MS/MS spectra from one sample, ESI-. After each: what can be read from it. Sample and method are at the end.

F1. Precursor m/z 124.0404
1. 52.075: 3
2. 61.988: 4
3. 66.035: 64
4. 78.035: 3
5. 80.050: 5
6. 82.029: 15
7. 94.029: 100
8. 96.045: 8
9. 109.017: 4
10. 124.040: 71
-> Composition C6H6NO2-; not identified further. Likely class: Organooxygen compounds. Retention time: 709 s. Energy setting: 35.
Assigned peaks: m/z 66.035 C4H4N- (loss of C2H2O2); m/z 80.050 C5H6N- (loss of CO2); m/z 82.029 C4H4NO- (loss of C2H2O); m/z 94.029 C5H4NO- (loss of CH2O); m/z 96.045 C5H6NO- (loss of CO); m/z 124.040 precursor

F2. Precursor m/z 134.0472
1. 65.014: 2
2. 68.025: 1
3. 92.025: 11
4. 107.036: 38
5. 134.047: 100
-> [M-H]-, C5H5N5, Nc1ncnc2[nH]cnc12, Adenine [level 2]. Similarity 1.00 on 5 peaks. Retention time: 711 s. Energy setting: 35.
Assigned peaks: m/z 65.014 C3HN2- (loss of C2H3N3); m/z 92.025 C4H2N3- (loss of CH2N2); m/z 107.036 C4H3N4- (loss of HCN); m/z 134.047 precursor

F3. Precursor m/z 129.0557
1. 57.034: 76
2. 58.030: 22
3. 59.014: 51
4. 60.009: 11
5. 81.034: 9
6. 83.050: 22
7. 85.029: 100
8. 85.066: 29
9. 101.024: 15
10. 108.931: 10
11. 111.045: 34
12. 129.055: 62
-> Composition C6H9O3-; not identified further. Retention time: 712 s. Energy setting: 35.
Assigned peaks: m/z 57.034 C3H5O- (loss of C3H4O2); m/z 59.014 C2H3O2- (loss of C4H6O); m/z 81.034 C5H5O- (loss of CH4O2); m/z 83.050 C5H7O- (loss of CH2O2); m/z 85.029 C4H5O2- (loss of C2H4O); m/z 85.066 C5H9O- (loss of CO2); m/z 101.024 C4H5O3- (loss of C2H4); m/z 111.045 C6H7O2- (loss of H2O); m/z 129.055 precursor

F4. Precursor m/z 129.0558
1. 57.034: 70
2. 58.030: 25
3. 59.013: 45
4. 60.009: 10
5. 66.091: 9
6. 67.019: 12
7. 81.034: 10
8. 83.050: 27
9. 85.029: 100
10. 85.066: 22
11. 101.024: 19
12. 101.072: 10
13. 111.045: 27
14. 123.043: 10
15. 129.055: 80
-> Composition C6H9O3-; not identified further. Retention time: 706 s. Energy setting: 35.
Assigned peaks: m/z 57.034 C3H5O- (loss of C3H4O2); m/z 59.013 C2H3O2- (loss of C4H6O); m/z 67.019 C4H3O- (loss of C2H6O2); m/z 81.034 C5H5O- (loss of CH4O2); m/z 83.050 C5H7O- (loss of CH2O2); m/z 85.029 C4H5O2- (loss of C2H4O); m/z 85.066 C5H9O- (loss of CO2); m/z 101.024 C4H5O3- (loss of C2H4); m/z 111.045 C6H7O2- (loss of H2O); m/z 129.055 precursor

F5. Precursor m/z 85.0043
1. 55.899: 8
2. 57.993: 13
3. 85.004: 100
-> C2HN2O2-; most likely C2H2N2O2 as [M-H]-. No structure assigned. Retention time: 713 s. Energy setting: 35.
Assigned peaks: m/z 57.993 CNO2- (loss of HCN); m/z 85.004 precursor

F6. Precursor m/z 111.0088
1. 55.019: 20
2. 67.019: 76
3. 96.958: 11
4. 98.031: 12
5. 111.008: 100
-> Composition C5H3O3-; not identified further. Possibly formed in the source. Retention time: 714 s. Energy setting: 35.
Assigned peaks: m/z 55.019 C3H3O- (loss of C2O2); m/z 67.019 C4H3O- (loss of CO2); m/z 111.008 precursor

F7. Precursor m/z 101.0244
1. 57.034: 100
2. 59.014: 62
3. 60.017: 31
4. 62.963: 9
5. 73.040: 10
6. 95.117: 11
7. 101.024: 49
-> Composition C4H5O3-; not identified further. Retention time: 710 s. Energy setting: 35.
Assigned peaks: m/z 57.034 C3H5O- (loss of CO2); m/z 59.014 C2H3O2- (loss of C2H2O); m/z 101.024 precursor

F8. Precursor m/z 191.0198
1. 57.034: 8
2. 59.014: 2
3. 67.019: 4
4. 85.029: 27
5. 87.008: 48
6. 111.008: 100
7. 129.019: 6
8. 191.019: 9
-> [M-H]- of Citric acid (C6H8O7); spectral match. O=C(O)CC(O)(CC(=O)O)C(=O)O. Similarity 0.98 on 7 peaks. Retention time: 713 s. Energy setting: 35.
Assigned peaks: m/z 57.034 C3H5O-; m/z 59.014 C2H3O2- acetate or sugar cross-ring ion; m/z 67.019 C4H3O-; m/z 85.029 C4H5O2-; m/z 87.008 C3H3O3-; m/z 111.008 C5H3O3- (loss of CH4O4); m/z 129.019 C5H5O4- (loss of CH2O3); m/z 191.019 precursor

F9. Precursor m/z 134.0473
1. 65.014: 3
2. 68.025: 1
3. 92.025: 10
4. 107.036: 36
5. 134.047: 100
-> Neutral formula C5H5N5 ([M-H]-); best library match Adenine, SMILES c12ncnc(N)c1nc[nH]2. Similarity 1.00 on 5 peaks. Retention time: 706 s. Energy setting: 35.
Assigned peaks: m/z 65.014 C3HN2- (loss of C2H3N3); m/z 92.025 C4H2N3- (loss of CH2N2); m/z 107.036 C4H3N4- (loss of HCN); m/z 134.047 precursor

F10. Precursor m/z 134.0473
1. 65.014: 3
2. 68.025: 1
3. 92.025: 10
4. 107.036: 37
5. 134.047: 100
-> C5H5N5, seen as [M-H]-; assigned to Adenine, Nc1nc[nH]c2ncnc1-2. Retention time: 715 s. Energy setting: 35.
Assigned peaks: m/z 65.014 C3HN2- (loss of C2H3N3); m/z 92.025 C4H2N3- (loss of CH2N2); m/z 107.036 C4H3N4- (loss of HCN); m/z 134.047 precursor
Possible structures for C5H5N5 [M-H]- (probability): Adenine, Nc1nc[nH]c2ncnc1-2: 95%; something else: 5%

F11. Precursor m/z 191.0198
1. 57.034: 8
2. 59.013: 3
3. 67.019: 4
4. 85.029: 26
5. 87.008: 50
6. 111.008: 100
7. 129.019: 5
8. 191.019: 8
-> [M-H]- of Citric acid (C6H8O7); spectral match. O=C(O)CC(O)(CC(=O)O)C(=O)O. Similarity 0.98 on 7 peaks. Retention time: 709 s. Energy setting: 35.
Assigned peaks: m/z 57.034 C3H5O-; m/z 59.013 C2H3O2- acetate or sugar cross-ring ion; m/z 67.019 C4H3O-; m/z 85.029 C4H5O2-; m/z 87.008 C3H3O3-; m/z 111.008 C5H3O3- (loss of CH4O4); m/z 129.019 C5H5O4- (loss of CH2O3); m/z 191.019 precursor

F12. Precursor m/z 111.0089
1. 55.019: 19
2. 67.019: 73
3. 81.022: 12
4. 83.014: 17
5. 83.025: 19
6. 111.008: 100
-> C5H3O3-; most likely C5H4O3 as [M-H]-. No structure assigned. Retention time: 709 s. Energy setting: 35.
Assigned peaks: m/z 55.019 C3H3O- (loss of C2O2); m/z 67.019 C4H3O- (loss of CO2); m/z 83.014 C4H3O2- (loss of CO); m/z 111.008 precursor
Possible structures for C5H4O3 [M-H]- (probability): 5-hydroxyfuran-2-carbaldehyde, O=Cc1ccc(O)o1: 8%; 5-hydroxypyran-2-one, O=c1ccc(O)co1: 8%; 3-hydroxy-2H-pyran-2-one, O=c1occcc1O: 5%; 2-Furoic acid, O=C(O)c1ccco1: 5%; 4-methylideneoxolane-2,3-dione, C=C1COC(=O)C1=O: 4%; something else: 70%

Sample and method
Species: Homo sapiens
Acquired on: Thermo Orbitrap Fusion Lumos Tribrid
Preparation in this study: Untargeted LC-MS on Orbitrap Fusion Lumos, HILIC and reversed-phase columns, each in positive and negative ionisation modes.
Material: pre-infusion CD19 CAR-T cells
Clinical group: leukemia
Method: HILIC negative mode
This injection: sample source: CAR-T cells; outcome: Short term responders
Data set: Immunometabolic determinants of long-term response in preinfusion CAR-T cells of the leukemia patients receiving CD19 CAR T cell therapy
